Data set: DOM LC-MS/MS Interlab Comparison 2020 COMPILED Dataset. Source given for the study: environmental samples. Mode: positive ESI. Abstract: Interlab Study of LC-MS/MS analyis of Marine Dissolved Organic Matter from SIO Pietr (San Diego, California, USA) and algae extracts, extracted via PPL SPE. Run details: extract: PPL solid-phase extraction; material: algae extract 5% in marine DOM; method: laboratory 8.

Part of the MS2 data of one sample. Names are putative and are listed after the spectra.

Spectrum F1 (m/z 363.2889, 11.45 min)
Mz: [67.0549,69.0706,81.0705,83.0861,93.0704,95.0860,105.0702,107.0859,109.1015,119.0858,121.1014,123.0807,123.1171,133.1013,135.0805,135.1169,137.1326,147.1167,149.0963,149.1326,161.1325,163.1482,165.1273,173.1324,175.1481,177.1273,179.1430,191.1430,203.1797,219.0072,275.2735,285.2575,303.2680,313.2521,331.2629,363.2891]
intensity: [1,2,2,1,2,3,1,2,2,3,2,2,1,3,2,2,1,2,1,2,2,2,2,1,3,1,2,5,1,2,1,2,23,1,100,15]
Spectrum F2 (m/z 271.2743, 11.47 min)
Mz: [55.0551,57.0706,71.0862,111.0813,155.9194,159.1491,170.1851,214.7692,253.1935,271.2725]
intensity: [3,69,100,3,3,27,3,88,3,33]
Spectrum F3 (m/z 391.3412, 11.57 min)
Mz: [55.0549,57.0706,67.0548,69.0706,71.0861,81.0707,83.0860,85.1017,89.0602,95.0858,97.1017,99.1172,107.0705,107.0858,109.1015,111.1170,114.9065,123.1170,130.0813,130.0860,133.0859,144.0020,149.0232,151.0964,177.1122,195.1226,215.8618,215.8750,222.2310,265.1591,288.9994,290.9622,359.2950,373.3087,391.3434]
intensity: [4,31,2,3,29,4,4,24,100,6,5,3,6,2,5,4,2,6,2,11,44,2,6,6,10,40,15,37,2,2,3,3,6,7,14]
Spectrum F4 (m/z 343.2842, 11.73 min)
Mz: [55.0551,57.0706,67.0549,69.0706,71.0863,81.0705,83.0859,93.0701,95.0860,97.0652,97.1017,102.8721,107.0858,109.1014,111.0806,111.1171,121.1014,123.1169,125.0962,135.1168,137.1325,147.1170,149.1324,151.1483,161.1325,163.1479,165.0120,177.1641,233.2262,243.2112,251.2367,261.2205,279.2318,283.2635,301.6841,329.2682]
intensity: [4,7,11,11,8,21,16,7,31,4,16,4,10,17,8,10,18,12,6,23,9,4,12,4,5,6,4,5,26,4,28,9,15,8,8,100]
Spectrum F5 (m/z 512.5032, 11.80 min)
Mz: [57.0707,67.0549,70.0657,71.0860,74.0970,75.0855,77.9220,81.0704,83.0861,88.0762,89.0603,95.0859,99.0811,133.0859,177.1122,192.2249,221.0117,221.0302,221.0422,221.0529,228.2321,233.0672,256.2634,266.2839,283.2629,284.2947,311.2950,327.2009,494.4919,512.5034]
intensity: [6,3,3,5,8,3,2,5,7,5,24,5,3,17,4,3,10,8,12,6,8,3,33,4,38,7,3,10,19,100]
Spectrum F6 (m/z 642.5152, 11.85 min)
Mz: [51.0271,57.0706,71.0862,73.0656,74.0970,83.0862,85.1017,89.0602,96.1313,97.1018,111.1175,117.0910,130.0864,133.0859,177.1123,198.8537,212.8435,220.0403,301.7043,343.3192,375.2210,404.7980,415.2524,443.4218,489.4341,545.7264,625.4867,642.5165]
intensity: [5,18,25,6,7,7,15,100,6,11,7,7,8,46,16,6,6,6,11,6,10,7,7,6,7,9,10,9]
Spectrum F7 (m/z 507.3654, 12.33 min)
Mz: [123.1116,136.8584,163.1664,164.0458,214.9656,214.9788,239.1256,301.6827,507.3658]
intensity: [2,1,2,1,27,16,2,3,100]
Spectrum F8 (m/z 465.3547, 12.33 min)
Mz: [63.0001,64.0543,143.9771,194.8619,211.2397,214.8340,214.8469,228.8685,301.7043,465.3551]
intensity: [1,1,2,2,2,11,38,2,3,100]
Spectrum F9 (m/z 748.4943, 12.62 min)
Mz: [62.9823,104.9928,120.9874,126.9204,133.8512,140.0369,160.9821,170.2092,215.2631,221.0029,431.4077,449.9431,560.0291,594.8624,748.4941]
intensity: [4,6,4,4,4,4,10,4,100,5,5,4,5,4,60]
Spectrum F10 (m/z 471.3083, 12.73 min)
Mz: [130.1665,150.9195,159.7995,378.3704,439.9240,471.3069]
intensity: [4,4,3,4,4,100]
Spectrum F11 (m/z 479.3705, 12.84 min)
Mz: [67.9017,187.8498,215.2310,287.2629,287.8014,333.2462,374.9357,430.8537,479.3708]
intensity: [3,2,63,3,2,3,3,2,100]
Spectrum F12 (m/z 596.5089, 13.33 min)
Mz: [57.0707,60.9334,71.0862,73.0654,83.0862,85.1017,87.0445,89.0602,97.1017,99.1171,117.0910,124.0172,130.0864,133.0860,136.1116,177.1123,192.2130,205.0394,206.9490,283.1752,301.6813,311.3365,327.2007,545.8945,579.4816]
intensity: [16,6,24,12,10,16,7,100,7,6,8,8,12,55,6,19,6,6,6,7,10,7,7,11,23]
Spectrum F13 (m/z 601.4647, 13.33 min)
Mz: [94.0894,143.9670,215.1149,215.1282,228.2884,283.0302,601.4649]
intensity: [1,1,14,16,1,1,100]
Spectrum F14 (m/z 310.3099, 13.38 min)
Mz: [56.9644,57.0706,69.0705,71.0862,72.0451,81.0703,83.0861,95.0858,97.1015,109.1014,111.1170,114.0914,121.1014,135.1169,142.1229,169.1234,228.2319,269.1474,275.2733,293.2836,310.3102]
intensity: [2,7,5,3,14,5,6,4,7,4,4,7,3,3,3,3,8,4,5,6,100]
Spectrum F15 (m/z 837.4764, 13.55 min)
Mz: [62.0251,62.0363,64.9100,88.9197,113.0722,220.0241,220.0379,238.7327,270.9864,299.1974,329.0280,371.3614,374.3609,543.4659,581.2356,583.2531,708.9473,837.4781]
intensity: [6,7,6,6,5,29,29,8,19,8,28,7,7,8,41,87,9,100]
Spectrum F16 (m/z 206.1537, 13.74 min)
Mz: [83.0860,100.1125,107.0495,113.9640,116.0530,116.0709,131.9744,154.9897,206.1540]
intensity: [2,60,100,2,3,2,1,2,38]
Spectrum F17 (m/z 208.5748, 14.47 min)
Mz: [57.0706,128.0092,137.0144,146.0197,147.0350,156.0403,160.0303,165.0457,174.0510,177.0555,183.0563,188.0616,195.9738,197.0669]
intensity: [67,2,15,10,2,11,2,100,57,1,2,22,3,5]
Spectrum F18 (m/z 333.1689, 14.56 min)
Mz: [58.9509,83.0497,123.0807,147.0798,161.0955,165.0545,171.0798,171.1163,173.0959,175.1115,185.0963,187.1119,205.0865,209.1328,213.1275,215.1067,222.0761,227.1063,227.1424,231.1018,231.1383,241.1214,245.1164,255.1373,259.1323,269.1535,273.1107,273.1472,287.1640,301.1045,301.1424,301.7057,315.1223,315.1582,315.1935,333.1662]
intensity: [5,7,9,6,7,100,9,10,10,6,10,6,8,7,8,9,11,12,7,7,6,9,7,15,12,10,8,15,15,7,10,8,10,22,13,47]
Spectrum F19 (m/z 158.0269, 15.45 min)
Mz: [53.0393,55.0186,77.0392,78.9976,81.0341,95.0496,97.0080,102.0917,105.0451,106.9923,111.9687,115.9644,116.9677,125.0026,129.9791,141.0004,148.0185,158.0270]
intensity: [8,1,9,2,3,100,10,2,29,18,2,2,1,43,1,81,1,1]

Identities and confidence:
F1 (363.2889): The ion is C23H39O3+. (p = 1.00).
Peak assignments: 191.1430: C13H19O+; 303.2680: C21H35O+ (loss of C2H4O2); 331.2629: C22H35O2+ (loss of CH4O); 363.2891: C23H39O3+ (precursor)
F2 (271.2743): Likely formula C16H34N2O ([M+H]+, ion C16H35N2O+). Likely class: Organonitrogen compounds.
Peak assignments: 57.0706: C4H9+; 71.0862: C5H11+; 159.1491: C8H19N2O+; 271.2725: C16H35N2O+ (precursor)
Candidates for C16H34N2O [M+H]+, with the chance of each: 0.39 N,N-dioctylnitrous amide, CCCCCCCCN(CCCCCCCC)N=O; 0.11 N,N-bis(2-ethylhexyl)nitrous amide, CCCCC(CC)CN(CC(CC)CCCC)N=O; 0.50 none of these
F3 (391.3412): Likely formula C22H46O5 ([M+H]+, ion C22H47O5+). Likely class: Organooxygen compounds. (p = 0.95).
Peak assignments: 57.0706: C4H9+; 71.0861: C5H11+; 85.1017: C6H13+; 95.0858: C7H11+; 97.1017: C7H13+; 107.0705: C4H11O3+; 109.1015: C8H13+; 123.1170: C9H15+; 151.0964: C6H15O4+; 195.1226: C8H19O5+; 391.3434: C22H47O5+ (precursor)
Candidates for C22H46O5 [M+H]+, with the chance of each: 0.61 2-[2-[2-(2-tetradecoxyethoxy)ethoxy]ethoxy]ethanol, CCCCCCCCCCCCCCOCCOCCOCCOCCO; 0.39 none of these
F4 (343.2842): Likely formula C20H38O4 ([M+H]+, ion C20H39O4+).
Peak assignments: 55.0551: C4H7+; 57.0706: C4H9+; 67.0549: C5H7+; 69.0706: C5H9+; 71.0863: C5H11+; 81.0705: C6H9+; 83.0859: C6H11+; 93.0701: C7H9+; 95.0860: C7H11+; 97.0652: C6H9O+; 97.1017: C7H13+; 107.0858: C8H11+; 109.1014: C8H13+; 111.0806: C7H11O+; 111.1171: C8H15+; 121.1014: C9H13+; 123.1169: C9H15+; 125.0962: C8H13O+; 135.1168: C10H15+; 137.1325: C10H17+; 149.1324: C11H17+; 161.1325: C12H17+; 163.1479: C12H19+; 177.1641: C13H21+; 233.2262: C17H29+; 243.2112: C18H27+; 251.2367: C17H31O+ (loss of C3H8O3); 279.2318: C18H31O2+ (loss of C2H8O2); 283.2635: C18H35O2+ (loss of C2H4O2); 329.2682: C19H37O4+ (loss of CH2)
Candidates for C20H38O4 [M+H]+, with the chance of each: 0.15 Dimethyl octadecanedioate, COC(=O)CCCCCCCCCCCCCCCCC(=O)OC; 0.85 none of these
F5 (512.5032): The ion is C32H66NO3+. May be an in-source fragment.
Peak assignments: 57.0707: C4H9+; 67.0549: C5H7+; 70.0657: C4H8N+; 71.0860: C5H11+; 74.0970: C4H12N+; 81.0704: C6H9+; 83.0861: C6H11+; 88.0762: C4H10NO+; 95.0859: C7H11+; 99.0811: C6H11O+; 228.2321: C14H30NO+; 256.2634: C16H34NO+; 266.2839: C18H36N+; 283.2629: C18H35O2+; 284.2947: C18H38NO+; 311.2950: C20H39O2+; 512.5034: C32H66NO3+ (precursor)
F6 (642.5152): Likely formula C33H68O10 ([M+NH4]+, ion C33H72NO10+). Likely class: Organooxygen compounds. (p = 0.92).
Peak assignments: 57.0706: C4H9+; 71.0862: C5H11+; 73.0656: C4H9O+; 83.0862: C6H11+; 85.1017: C6H13+; 89.0602: C4H9O2+; 97.1018: C7H13+; 111.1175: C8H15+; 117.0910: C6H13O2+; 133.0859: C6H13O3+; 177.1123: C8H17O4+; 642.5165: C33H72NO10+ (precursor)
Candidates for C33H68O10 [M+NH4]+, with the chance of each: 0.30 CCCCCCCCCCCCCCCOCCOCCOCCOCCOCCOCCOCCOCCOCCO; 0.70 none of these
F7 (507.3654): Unknown.
F8 (465.3547): Unknown.
F9 (748.4943): No annotation.
F10 (471.3083): No confident match or formula.
F11 (479.3705): No annotation.
F12 (596.5089): Likely formula C32H66O8 ([M+NH4]+, ion C32H70NO8+). Likely class: Organooxygen compounds. (p = 0.96).
Peak assignments: 57.0707: C4H9+; 71.0862: C5H11+; 73.0654: C4H9O+; 83.0862: C6H11+; 85.1017: C6H13+; 87.0445: C4H7O2+; 97.1017: C7H13+; 99.1171: C7H15+; 117.0910: C6H13O2+; 283.1752: C12H27O7+
Candidates for C32H66O8 [M+NH4]+, with the chance of each: 0.30 CCCCCCCCCCCCCCCCCCOCCOCCOCCOCCOCCOCCOCCO; 0.70 none of these
F13 (601.4647): Likely formula C32H66O8 ([M+Na]+, ion C32H66NaO8+). Likely class: Organooxygen compounds. Another ion of the same compound would help confirm this. (p = 0.92).
Peak assignments: 215.1282: C11H19O4+; 601.4649: C32H66NaO8+ (precursor)
F14 (310.3099): The ion is C20H40NO+. May be an in-source fragment.
Peak assignments: 57.0706: C4H9+; 69.0705: C5H9+; 71.0862: C5H11+; 72.0451: C3H6NO+; 81.0703: C6H9+; 83.0861: C6H11+; 95.0858: C7H11+; 97.1015: C7H13+; 109.1014: C8H13+; 111.1170: C8H15+; 114.0914: C6H12NO+; 121.1014: C9H13+; 135.1169: C10H15+; 142.1229: C8H16NO+; 228.2319: C14H30NO+ (loss of C6H10); 275.2733: C20H35+ (loss of H2O + NH3); 293.2836: C20H37O+ (loss of NH3); 310.3102: C20H40NO+ (precursor)
F15 (837.4764): Not annotated.
F16 (206.1537): Likely formula C13H19NO ([M+H]+, ion C13H20NO+). Likely class: Phenols. (p = 0.98).
Peak assignments: 100.1125: C6H14N+; 107.0495: C7H7O+ (loss of C6H13N); 206.1540: C13H20NO+ (precursor)
Candidates for C13H19NO [M+H]+, with the chance of each: 0.46 2-[(cyclohexylamino)methyl]phenol, Oc1ccccc1CNC1CCCCC1; 0.54 none of these
F17 (208.5748): No confident match or formula.
F18 (333.1689): The ion is C19H25O5+.
Peak assignments: 83.0497: C5H7O+; 123.0807: C8H11O+; 147.0798: C10H11O+; 161.0955: C11H13O+; 165.0545: C9H9O3+; 171.0798: C12H11O+; 171.1163: C13H15+; 173.0959: C12H13O+; 175.1115: C12H15O+; 185.0963: C13H13O+; 187.1119: C13H15O+; 205.0865: C12H13O3+; 209.1328: C16H17+; 213.1275: C15H17O+; 215.1067: C14H15O2+; 227.1063: C15H15O2+; 231.1018: C14H15O3+; 231.1383: C15H19O2+; 269.1535: C18H21O2+ (loss of CH2O2 + H2O); 287.1640: C18H23O3+ (loss of CH2O2)
F19 (158.0269): The ion is C6H8NO2S+. Likely class: Benzene and substituted derivatives. (p = 1.00).
Peak assignments: 53.0393: C4H5+; 77.0392: C6H5+ (loss of H3NO2S); 95.0496: C6H7O+ (loss of HNOS); 141.0004: C6H5O2S+ (loss of NH3); 158.0270: C6H8NO2S+ (precursor)
